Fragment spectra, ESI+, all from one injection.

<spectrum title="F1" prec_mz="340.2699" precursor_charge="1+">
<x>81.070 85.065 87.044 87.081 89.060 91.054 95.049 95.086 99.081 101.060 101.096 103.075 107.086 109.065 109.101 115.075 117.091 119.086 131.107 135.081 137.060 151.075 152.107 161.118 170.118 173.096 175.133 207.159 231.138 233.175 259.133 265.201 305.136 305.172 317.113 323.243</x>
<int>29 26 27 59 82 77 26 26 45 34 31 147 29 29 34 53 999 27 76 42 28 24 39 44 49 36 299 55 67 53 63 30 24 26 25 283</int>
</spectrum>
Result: C16H38NO6+; most likely C16H34O6 as [M+NH4]+. No structure assigned. Elutes at 390 s.
Assigned peaks: 323.243: C16H35O6+ (loss of NH3); 207.159: C10H23O4+; 175.133: C9H19O3+; 170.118: C9H16NO2+; 161.118: C8H17O3+; 135.081: C9H11O+; 131.107: C7H15O2+; 117.091: C6H13O2+; 115.075: C6H11O2+; 103.075: C5H11O2+; 99.081: C6H11O+; 91.054: C7H7+; 89.060: C4H9O2+; 87.081: C5H11O+
Candidates for C16H34O6 [M+NH4]+, with the chance of each: COCC(C)OCC(C)OCC(C)OCC(C)OCC(C)O: 0.17; COCCCOCCCOCCCOCCCOCCCO (in silico): 0.14; COC(C)COC(C)COC(C)COC(C)COC(C)CO: 0.12; other: 0.57

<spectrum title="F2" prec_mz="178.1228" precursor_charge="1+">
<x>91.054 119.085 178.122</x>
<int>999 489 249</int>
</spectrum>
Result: Ion formula C11H16NO+; adduct and structure open. Elutes at 391 s.
Assigned peaks: 178.122: precursor; 119.085: C9H11+ (loss of C2H5NO); 91.054: C7H7+ (loss of C4H9NO)

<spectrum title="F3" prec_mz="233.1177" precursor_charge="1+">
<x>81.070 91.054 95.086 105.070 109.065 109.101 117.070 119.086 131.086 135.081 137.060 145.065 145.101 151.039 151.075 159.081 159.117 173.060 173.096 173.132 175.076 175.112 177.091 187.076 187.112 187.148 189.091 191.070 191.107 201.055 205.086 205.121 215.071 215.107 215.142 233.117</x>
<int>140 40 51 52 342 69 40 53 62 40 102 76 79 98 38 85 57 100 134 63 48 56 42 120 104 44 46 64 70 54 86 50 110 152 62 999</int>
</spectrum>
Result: Ion formula C14H17O3+; adduct and structure open. Elutes at 391 s.
Assigned peaks: 233.117: precursor; 215.107: C14H15O2+ (loss of H2O); 205.086: C12H13O3+ (loss of C2H4); 191.107: C12H15O2+ (loss of C2H2O); 191.070: C11H11O3+ (loss of C3H6); 189.091: C12H13O2+ (loss of C2H4O); 187.112: C13H15O+ (loss of CH2O2); 187.076: C12H11O2+ (loss of C2H6O); 177.091: C11H13O2+ (loss of C3H4O); 175.112: C12H15O+ (loss of C2H2O2); 175.076: C11H11O2+ (loss of C3H6O); 173.096: C12H13O+ (loss of C2H4O2); 173.060: C11H9O2+ (loss of C3H8O); 159.117: C12H15+ (loss of C2H2O3); 159.081: C11H11O+ (loss of C3H6O2); 151.075: C9H11O2+ (loss of C5H6O); 151.039: C8H7O3+ (loss of C6H10); 145.101: C11H13+ (loss of C3H4O3); 145.065: C10H9O+ (loss of C4H8O2); 137.060: C8H9O2+ (loss of C6H8O); 135.081: C9H11O+ (loss of C5H6O2); 131.086: C10H11+; 119.086: C9H11+; 117.070: C9H9+; 109.101: C8H13+; 109.065: C7H9O+; 105.070: C8H9+; 95.086: C7H11+; 91.054: C7H7+; 81.070: C6H9+

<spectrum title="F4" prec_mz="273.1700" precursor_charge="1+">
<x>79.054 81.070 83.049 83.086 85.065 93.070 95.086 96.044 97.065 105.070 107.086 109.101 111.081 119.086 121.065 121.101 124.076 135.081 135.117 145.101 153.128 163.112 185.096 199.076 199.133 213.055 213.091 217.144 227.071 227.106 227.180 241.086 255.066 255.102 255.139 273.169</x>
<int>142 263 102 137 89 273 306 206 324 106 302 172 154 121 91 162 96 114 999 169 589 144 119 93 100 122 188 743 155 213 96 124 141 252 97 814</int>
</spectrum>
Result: Ion formula C14H25O5+; adduct and structure open. Another ion of the same compound would help confirm this. Elutes at 391 s.
Assigned peaks: 273.169: precursor; 217.144: C11H21O4+ (loss of C3H4O); 199.133: C11H19O3+ (loss of C3H6O2); 185.096: C13H13O+ (loss of CH12O4); 163.112: C11H15O+; 153.128: C10H17O+; 145.101: C11H13+; 135.117: C10H15+; 135.081: C9H11O+; 121.065: C8H9O+; 119.086: C9H11+; 111.081: C7H11O+; 109.101: C8H13+; 107.086: C8H11+; 105.070: C8H9+; 97.065: C6H9O+; 95.086: C7H11+; 93.070: C7H9+; 85.065: C5H9O+; 83.086: C6H11+; 83.049: C5H7O+; 81.070: C6H9+; 79.054: C6H7+

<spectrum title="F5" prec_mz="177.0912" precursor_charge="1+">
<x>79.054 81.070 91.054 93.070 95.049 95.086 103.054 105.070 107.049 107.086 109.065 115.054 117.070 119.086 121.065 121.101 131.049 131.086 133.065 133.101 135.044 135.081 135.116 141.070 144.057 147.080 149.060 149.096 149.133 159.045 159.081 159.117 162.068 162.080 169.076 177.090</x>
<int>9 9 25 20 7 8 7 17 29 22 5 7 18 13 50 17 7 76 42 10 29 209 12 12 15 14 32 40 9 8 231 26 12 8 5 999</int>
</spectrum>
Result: Ion formula C11H13O2+; adduct and structure open. Elutes at 393 s.
Assigned peaks: 177.090: precursor; 159.081: C11H11O+ (loss of H2O); 149.096: C10H13O+ (loss of CO); 149.060: C9H9O2+ (loss of C2H4); 147.080: C10H11O+ (loss of CH2O); 141.070: C11H9+ (loss of 2 H2O); 135.081: C9H11O+ (loss of C2H2O); 135.044: C8H7O2+ (loss of C3H6); 133.101: C10H13+ (loss of CO2); 133.065: C9H9O+ (loss of C2H4O); 131.086: C10H11+ (loss of CH2O2); 121.065: C8H9O+ (loss of C3H4O); 119.086: C9H11+ (loss of C2H2O2); 117.070: C9H9+ (loss of C2H4O2); 107.086: C8H11+ (loss of C3H2O2); 107.049: C7H7O+ (loss of C4H6O); 105.070: C8H9+ (loss of C3H4O2); 93.070: C7H9+ (loss of C4H4O2); 91.054: C7H7+ (loss of C4H6O2); 79.054: C6H7+ (loss of C5H6O2)

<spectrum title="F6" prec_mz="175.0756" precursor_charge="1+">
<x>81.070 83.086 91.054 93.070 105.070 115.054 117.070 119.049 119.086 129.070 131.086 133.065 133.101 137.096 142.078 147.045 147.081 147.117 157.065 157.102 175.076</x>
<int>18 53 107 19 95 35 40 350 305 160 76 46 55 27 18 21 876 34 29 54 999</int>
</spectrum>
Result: Ion formula C11H11O2+; adduct and structure open. Elutes at 395 s.
Assigned peaks: 175.076: precursor; 147.081: C10H11O+ (loss of CO); 133.065: C9H9O+ (loss of C2H2O); 131.086: C10H11+ (loss of CO2); 129.070: C10H9+ (loss of CH2O2); 119.086: C9H11+ (loss of C2O2); 119.049: C8H7O+ (loss of C3H4O); 117.070: C9H9+ (loss of C2H2O2); 115.054: C9H7+ (loss of C2H4O2); 105.070: C8H9+ (loss of C3H2O2); 91.054: C7H7+ (loss of C4H4O2)

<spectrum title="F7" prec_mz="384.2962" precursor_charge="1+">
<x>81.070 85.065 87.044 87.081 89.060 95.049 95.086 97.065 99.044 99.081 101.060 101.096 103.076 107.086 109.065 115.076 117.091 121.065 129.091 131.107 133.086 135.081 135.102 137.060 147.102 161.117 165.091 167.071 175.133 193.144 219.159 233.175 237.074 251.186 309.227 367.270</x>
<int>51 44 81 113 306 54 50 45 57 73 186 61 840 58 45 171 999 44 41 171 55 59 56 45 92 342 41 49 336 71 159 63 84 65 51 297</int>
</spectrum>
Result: C18H42NO7+; most likely C18H38O7 as [M+NH4]+. No structure assigned. Elutes at 396 s.
Assigned peaks: 367.270: C18H39O7+ (loss of NH3); 309.227: C15H33O6+ (loss of C3H9NO); 251.186: C12H27O5+; 193.144: C9H21O4+; 175.133: C9H19O3+; 167.071: C9H11O3+; 165.091: C10H13O2+; 161.117: C8H17O3+; 147.102: C7H15O3+; 137.060: C8H9O2+; 135.102: C6H15O3+; 135.081: C9H11O+; 133.086: C6H13O3+; 131.107: C7H15O2+; 129.091: C7H13O2+; 121.065: C8H9O+; 117.091: C6H13O2+; 115.076: C6H11O2+; 109.065: C7H9O+; 107.086: C8H11+; 103.076: C5H11O2+; 101.096: C6H13O+; 101.060: C5H9O2+; 99.081: C6H11O+; 99.044: C5H7O2+; 97.065: C6H9O+; 95.086: C7H11+; 95.049: C6H7O+; 89.060: C4H9O2+; 87.081: C5H11O+; 87.044: C4H7O2+; 85.065: C5H9O+; 81.070: C6H9+

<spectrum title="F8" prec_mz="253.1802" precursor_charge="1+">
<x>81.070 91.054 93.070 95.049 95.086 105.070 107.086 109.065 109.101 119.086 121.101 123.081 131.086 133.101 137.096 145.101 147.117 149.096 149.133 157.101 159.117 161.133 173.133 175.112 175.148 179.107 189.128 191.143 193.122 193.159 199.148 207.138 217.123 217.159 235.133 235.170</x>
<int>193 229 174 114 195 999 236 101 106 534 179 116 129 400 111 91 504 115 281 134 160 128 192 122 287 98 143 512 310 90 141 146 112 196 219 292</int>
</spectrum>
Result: Ion formula C15H25O3+; adduct and structure open. Elutes at 396 s.
Assigned peaks: 235.170: C15H23O2+ (loss of H2O); 217.159: C15H21O+ (loss of 2 H2O); 207.138: C13H19O2+ (loss of C2H6O); 199.148: C15H19+ (loss of 3 H2O); 193.159: C13H21O+ (loss of C2H4O2); 193.122: C12H17O2+ (loss of C3H8O); 191.143: C13H19O+ (loss of C2H6O2); 189.128: C13H17O+ (loss of C2H8O2); 179.107: C11H15O2+ (loss of C4H10O); 175.148: C13H19+ (loss of C2H6O3); 175.112: C12H15O+ (loss of C3H10O2); 173.133: C13H17+ (loss of C2H8O3); 161.133: C12H17+ (loss of C3H8O3); 159.117: C12H15+ (loss of C3H10O3); 157.101: C12H13+ (loss of C3H12O3); 149.133: C11H17+; 149.096: C10H13O+; 147.117: C11H15+; 137.096: C9H13O+; 133.101: C10H13+; 131.086: C10H11+; 123.081: C8H11O+; 119.086: C9H11+; 109.101: C8H13+; 109.065: C7H9O+; 107.086: C8H11+; 105.070: C8H9+; 95.086: C7H11+; 95.049: C6H7O+; 93.070: C7H9+; 91.054: C7H7+; 81.070: C6H9+

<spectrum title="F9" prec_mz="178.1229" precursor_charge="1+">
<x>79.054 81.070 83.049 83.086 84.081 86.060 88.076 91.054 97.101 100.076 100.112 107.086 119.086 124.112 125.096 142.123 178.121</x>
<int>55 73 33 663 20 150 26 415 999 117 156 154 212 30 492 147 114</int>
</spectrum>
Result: C11H16NO+; most likely C11H15NO as [M+H]+. No structure assigned. Elutes at 397 s.
Assigned peaks: 178.121: precursor; 125.096: C8H13O+ (loss of C3H3N); 119.086: C9H11+ (loss of C2H5NO); 107.086: C8H11+ (loss of C3H5NO); 100.076: C5H10NO+ (loss of C6H6); 97.101: C7H13+ (loss of C4H3NO); 91.054: C7H7+ (loss of C4H9NO); 86.060: C4H8NO+ (loss of C7H8); 83.086: C6H11+ (loss of C5H5NO); 81.070: C6H9+ (loss of C5H7NO); 79.054: C6H7+ (loss of C5H9NO)

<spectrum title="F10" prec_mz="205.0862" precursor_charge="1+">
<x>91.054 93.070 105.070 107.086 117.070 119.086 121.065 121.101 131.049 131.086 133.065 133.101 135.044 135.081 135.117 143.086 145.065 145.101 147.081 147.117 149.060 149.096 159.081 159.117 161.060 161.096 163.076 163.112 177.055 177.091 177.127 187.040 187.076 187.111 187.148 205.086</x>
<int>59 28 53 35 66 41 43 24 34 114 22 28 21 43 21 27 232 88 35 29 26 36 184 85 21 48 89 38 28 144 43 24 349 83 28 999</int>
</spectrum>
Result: Ion formula C12H13O3+; adduct and structure open. Elutes at 398 s.
Assigned peaks: 205.086: precursor; 187.076: C12H11O2+ (loss of H2O); 177.091: C11H13O2+ (loss of CO); 177.055: C10H9O3+ (loss of C2H4); 163.076: C10H11O2+ (loss of C2H2O); 161.096: C11H13O+ (loss of CO2); 161.060: C10H9O2+ (loss of C2H4O); 159.081: C11H11O+ (loss of CH2O2); 149.096: C10H13O+ (loss of C2O2); 149.060: C9H9O2+ (loss of C3H4O); 147.081: C10H11O+ (loss of C2H2O2); 145.065: C10H9O+ (loss of C2H4O2); 143.086: C11H11+ (loss of CH2O3); 135.081: C9H11O+ (loss of C3H2O2); 135.044: C8H7O2+ (loss of C4H6O); 133.101: C10H13+ (loss of C2O3); 133.065: C9H9O+ (loss of C3H4O2); 131.086: C10H11+ (loss of C2H2O3); 131.049: C9H7O+ (loss of C3H6O2); 121.065: C8H9O+ (loss of C4H4O2); 119.086: C9H11+ (loss of C3H2O3); 117.070: C9H9+ (loss of C3H4O3); 107.086: C8H11+ (loss of C4H2O3); 105.070: C8H9+; 93.070: C7H9+; 91.054: C7H7+

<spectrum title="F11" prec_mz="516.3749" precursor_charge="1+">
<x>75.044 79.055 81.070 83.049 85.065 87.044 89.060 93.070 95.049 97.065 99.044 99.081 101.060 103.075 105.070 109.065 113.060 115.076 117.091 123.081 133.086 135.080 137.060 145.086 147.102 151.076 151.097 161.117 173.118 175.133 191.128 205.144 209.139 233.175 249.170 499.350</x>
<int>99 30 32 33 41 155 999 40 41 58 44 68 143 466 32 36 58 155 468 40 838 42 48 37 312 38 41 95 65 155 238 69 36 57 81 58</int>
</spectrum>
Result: C24H54NO10+; most likely C24H50O10 as [M+NH4]+. No structure assigned. Class: Organooxygen compounds. Elutes at 399 s.
Assigned peaks: 249.170: C12H25O5+; 233.175: C12H25O4+; 205.144: C10H21O4+; 191.128: C9H19O4+; 175.133: C9H19O3+; 173.118: C9H17O3+; 161.117: C8H17O3+; 151.097: C6H15O4+; 147.102: C7H15O3+; 137.060: C8H9O2+; 135.080: C9H11O+; 133.086: C6H13O3+; 123.081: C8H11O+; 117.091: C6H13O2+; 115.076: C6H11O2+; 113.060: C6H9O2+; 103.075: C5H11O2+; 101.060: C5H9O2+; 99.081: C6H11O+; 99.044: C5H7O2+; 97.065: C6H9O+; 95.049: C6H7O+; 89.060: C4H9O2+; 87.044: C4H7O2+; 85.065: C5H9O+; 75.044: C3H7O2+

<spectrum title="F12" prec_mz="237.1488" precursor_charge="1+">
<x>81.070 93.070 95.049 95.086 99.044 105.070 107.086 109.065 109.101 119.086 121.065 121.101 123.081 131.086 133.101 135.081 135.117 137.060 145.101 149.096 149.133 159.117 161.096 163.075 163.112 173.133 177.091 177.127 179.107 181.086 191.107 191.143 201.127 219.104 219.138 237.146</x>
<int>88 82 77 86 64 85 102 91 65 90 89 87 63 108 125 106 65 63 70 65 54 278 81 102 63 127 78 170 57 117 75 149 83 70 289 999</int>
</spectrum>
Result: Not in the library, but it fragments like parthenolide (C=C1C(=O)OC2C1CCC(C)=CCCC1(C)OC21) offset by -12.0000 = -C. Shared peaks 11, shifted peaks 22. Ion C14H21O3+, neutral C14H20O3. The link is tentative. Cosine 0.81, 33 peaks. Elutes at 399 s.
Assigned peaks: 237.146: precursor; 219.138: C14H19O2+ (loss of H2O); 201.127: C14H17O+ (loss of 2 H2O); 191.143: C13H19O+ (loss of CH2O2); 191.107: C12H15O2+ (loss of C2H6O); 179.107: C11H15O2+ (loss of C3H6O); 177.127: C12H17O+ (loss of C2H4O2); 177.091: C11H13O2+ (loss of C3H8O); 173.133: C13H17+ (loss of CH2O2 + H2O); 163.112: C11H15O+ (loss of C3H6O2); 163.075: C10H11O2+ (loss of C4H10O); 161.096: C11H13O+ (loss of C3H8O2); 159.117: C12H15+ (loss of C2H6O3); 149.133: C11H17+ (loss of C3H4O3); 149.096: C10H13O+ (loss of C4H8O2); 145.101: C11H13+ (loss of C3H8O3); 137.060: C8H9O2+; 135.117: C10H15+; 135.081: C9H11O+; 133.101: C10H13+; 131.086: C10H11+; 123.081: C8H11O+; 121.065: C8H9O+; 119.086: C9H11+; 109.101: C8H13+; 109.065: C7H9O+; 107.086: C8H11+; 105.070: C8H9+; 95.086: C7H11+; 93.070: C7H9+; 81.070: C6H9+

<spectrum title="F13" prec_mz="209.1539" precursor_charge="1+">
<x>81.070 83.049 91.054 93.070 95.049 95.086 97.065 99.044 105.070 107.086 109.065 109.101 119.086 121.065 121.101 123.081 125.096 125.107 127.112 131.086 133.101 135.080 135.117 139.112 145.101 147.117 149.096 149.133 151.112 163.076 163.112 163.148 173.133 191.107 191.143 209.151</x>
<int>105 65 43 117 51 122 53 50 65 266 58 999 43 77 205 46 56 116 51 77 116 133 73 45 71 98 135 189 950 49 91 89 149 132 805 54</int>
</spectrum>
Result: Ion formula C13H21O2+; adduct and structure open. Elutes at 401 s.
Assigned peaks: 191.143: C13H19O+ (loss of H2O); 173.133: C13H17+ (loss of 2 H2O); 163.148: C12H19+ (loss of CH2O2); 163.112: C11H15O+ (loss of C2H6O); 151.112: C10H15O+ (loss of C3H6O); 149.133: C11H17+ (loss of C2H4O2); 149.096: C10H13O+ (loss of C3H8O); 147.117: C11H15+ (loss of C2H6O2); 145.101: C11H13+ (loss of C2H8O2); 139.112: C9H15O+ (loss of C4H6O); 135.117: C10H15+ (loss of C3H6O2); 135.080: C9H11O+ (loss of C4H10O); 133.101: C10H13+ (loss of C3H8O2); 131.086: C10H11+ (loss of C3H10O2); 127.112: C8H15O+ (loss of C5H6O); 125.096: C8H13O+ (loss of C5H8O); 123.081: C8H11O+ (loss of C5H10O); 121.065: C8H9O+ (loss of C5H12O); 119.086: C9H11+ (loss of C4H10O2); 109.101: C8H13+; 109.065: C7H9O+; 107.086: C8H11+; 105.070: C8H9+; 99.044: C5H7O2+; 97.065: C6H9O+; 95.086: C7H11+; 95.049: C6H7O+; 93.070: C7H9+; 91.054: C7H7+; 83.049: C5H7O+; 81.070: C6H9+

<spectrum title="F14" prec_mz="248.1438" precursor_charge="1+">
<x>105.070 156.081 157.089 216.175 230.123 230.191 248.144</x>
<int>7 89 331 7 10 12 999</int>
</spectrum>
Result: C18H18N+; most likely C18H17N as [M+H]+. No structure assigned. Elutes at 404 s.
Assigned peaks: 248.144: precursor; 157.089: C11H11N+•; 156.081: C11H10N+ (loss of C7H8)

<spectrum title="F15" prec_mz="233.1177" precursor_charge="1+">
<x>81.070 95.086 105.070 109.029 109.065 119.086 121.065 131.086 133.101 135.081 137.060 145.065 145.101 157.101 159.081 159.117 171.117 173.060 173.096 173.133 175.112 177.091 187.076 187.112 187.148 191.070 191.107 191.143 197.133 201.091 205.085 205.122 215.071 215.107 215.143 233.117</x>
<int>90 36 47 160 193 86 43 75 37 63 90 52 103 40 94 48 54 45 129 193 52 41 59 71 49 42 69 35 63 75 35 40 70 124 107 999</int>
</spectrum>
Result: Ion formula C14H17O3+; adduct and structure open. Elutes at 407 s.
Assigned peaks: 233.117: precursor; 215.107: C14H15O2+ (loss of H2O); 205.122: C13H17O2+ (loss of CO); 205.085: C12H13O3+ (loss of C2H4); 201.091: C13H13O2+ (loss of CH4O); 191.107: C12H15O2+ (loss of C2H2O); 191.070: C11H11O3+ (loss of C3H6); 187.112: C13H15O+ (loss of CH2O2); 187.076: C12H11O2+ (loss of C2H6O); 177.091: C11H13O2+ (loss of C3H4O); 175.112: C12H15O+ (loss of C2H2O2); 173.096: C12H13O+ (loss of C2H4O2); 173.060: C11H9O2+ (loss of C3H8O); 171.117: C13H15+ (loss of CH2O3); 159.117: C12H15+ (loss of C2H2O3); 159.081: C11H11O+ (loss of C3H6O2); 157.101: C12H13+ (loss of C2H4O3); 145.101: C11H13+ (loss of C3H4O3); 145.065: C10H9O+ (loss of C4H8O2); 137.060: C8H9O2+ (loss of C6H8O); 135.081: C9H11O+ (loss of C5H6O2); 133.101: C10H13+; 131.086: C10H11+; 121.065: C8H9O+; 119.086: C9H11+; 109.065: C7H9O+; 109.029: C6H5O2+; 105.070: C8H9+; 95.086: C7H11+; 81.070: C6H9+

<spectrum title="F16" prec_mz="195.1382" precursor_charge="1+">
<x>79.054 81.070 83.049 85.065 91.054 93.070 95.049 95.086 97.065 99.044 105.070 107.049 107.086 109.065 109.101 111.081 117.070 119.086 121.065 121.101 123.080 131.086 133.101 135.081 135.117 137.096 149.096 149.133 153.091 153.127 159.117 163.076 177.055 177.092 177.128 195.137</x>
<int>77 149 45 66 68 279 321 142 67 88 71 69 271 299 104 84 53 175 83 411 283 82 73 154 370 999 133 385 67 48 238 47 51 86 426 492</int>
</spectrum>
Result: Ion formula C12H19O2+; adduct and structure open. Elutes at 411 s.
Assigned peaks: 195.137: precursor; 177.128: C12H17O+ (loss of H2O); 159.117: C12H15+ (loss of 2 H2O); 153.127: C10H17O+ (loss of C2H2O); 153.091: C9H13O2+ (loss of C3H6); 149.133: C11H17+ (loss of CH2O2); 149.096: C10H13O+ (loss of C2H6O); 137.096: C9H13O+ (loss of C3H6O); 135.117: C10H15+ (loss of C2H4O2); 135.081: C9H11O+ (loss of C3H8O); 133.101: C10H13+ (loss of C2H6O2); 131.086: C10H11+ (loss of C2H8O2); 123.080: C8H11O+ (loss of C4H8O); 121.065: C8H9O+ (loss of C4H10O); 119.086: C9H11+ (loss of C3H8O2); 117.070: C9H9+ (loss of C3H10O2); 111.081: C7H11O+ (loss of C5H8O); 109.101: C8H13+ (loss of C4H6O2); 109.065: C7H9O+ (loss of C5H10O); 107.086: C8H11+ (loss of C4H8O2); 107.049: C7H7O+ (loss of C5H12O); 105.070: C8H9+ (loss of C4H10O2); 99.044: C5H7O2+ (loss of C7H12); 97.065: C6H9O+ (loss of C6H10O); 95.086: C7H11+; 95.049: C6H7O+; 93.070: C7H9+; 91.054: C7H7+; 85.065: C5H9O+; 83.049: C5H7O+; 81.070: C6H9+; 79.054: C6H7+

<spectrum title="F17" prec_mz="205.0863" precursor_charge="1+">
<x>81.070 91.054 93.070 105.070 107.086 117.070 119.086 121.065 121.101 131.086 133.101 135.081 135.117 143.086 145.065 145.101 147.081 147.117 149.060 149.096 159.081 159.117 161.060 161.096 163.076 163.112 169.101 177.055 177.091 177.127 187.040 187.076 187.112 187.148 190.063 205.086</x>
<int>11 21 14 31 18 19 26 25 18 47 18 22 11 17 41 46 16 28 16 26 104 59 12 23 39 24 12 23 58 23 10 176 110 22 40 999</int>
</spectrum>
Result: Ion formula C12H13O3+; adduct and structure open. Elutes at 411 s.
Assigned peaks: 205.086: precursor; 190.063: C11H10O3+•; 187.076: C12H11O2+ (loss of H2O); 177.091: C11H13O2+ (loss of CO); 177.055: C10H9O3+ (loss of C2H4); 163.076: C10H11O2+ (loss of C2H2O); 161.096: C11H13O+ (loss of CO2); 161.060: C10H9O2+ (loss of C2H4O); 159.081: C11H11O+ (loss of CH2O2); 149.096: C10H13O+ (loss of C2O2); 149.060: C9H9O2+ (loss of C3H4O); 147.081: C10H11O+ (loss of C2H2O2); 145.065: C10H9O+ (loss of C2H4O2); 143.086: C11H11+ (loss of CH2O3); 135.081: C9H11O+ (loss of C3H2O2); 133.101: C10H13+ (loss of C2O3); 131.086: C10H11+ (loss of C2H2O3); 121.065: C8H9O+ (loss of C4H4O2); 119.086: C9H11+ (loss of C3H2O3); 117.070: C9H9+ (loss of C3H4O3); 107.086: C8H11+ (loss of C4H2O3); 105.070: C8H9+; 93.070: C7H9+; 91.054: C7H7+; 81.070: C6H9+

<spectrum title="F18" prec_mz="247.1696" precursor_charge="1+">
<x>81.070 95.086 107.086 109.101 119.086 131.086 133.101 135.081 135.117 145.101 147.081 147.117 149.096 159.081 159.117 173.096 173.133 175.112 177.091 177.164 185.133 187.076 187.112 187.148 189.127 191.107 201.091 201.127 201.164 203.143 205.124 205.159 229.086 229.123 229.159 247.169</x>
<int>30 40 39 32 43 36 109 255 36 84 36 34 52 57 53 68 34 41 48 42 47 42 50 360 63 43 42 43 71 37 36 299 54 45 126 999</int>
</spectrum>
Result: Ion formula C16H23O2+; adduct and structure open. Elutes at 412 s.
Assigned peaks: 247.169: precursor; 229.159: C16H21O+ (loss of H2O); 205.159: C14H21O+ (loss of C2H2O); 203.143: C14H19O+ (loss of C2H4O); 201.164: C15H21+ (loss of CH2O2); 201.127: C14H17O+ (loss of C2H6O); 191.107: C12H15O2+ (loss of C4H8); 189.127: C13H17O+ (loss of C3H6O); 187.148: C14H19+ (loss of C2H4O2); 187.112: C13H15O+ (loss of C3H8O); 185.133: C14H17+ (loss of C2H6O2); 177.164: C13H21+ (loss of C3H2O2); 177.091: C11H13O2+ (loss of C5H10); 175.112: C12H15O+ (loss of C4H8O); 173.133: C13H17+ (loss of C3H6O2); 173.096: C12H13O+ (loss of C4H10O); 159.117: C12H15+ (loss of C4H8O2); 159.081: C11H11O+ (loss of C5H12O); 149.096: C10H13O+ (loss of C6H10O); 147.117: C11H15+; 147.081: C10H11O+; 145.101: C11H13+; 135.117: C10H15+; 135.081: C9H11O+; 133.101: C10H13+; 131.086: C10H11+; 119.086: C9H11+; 109.101: C8H13+; 107.086: C8H11+; 95.086: C7H11+; 81.070: C6H9+

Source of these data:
Source given for the study: environmental samples
MS platform: Q Exactive
Sample: material: aerosol filter extract
Study: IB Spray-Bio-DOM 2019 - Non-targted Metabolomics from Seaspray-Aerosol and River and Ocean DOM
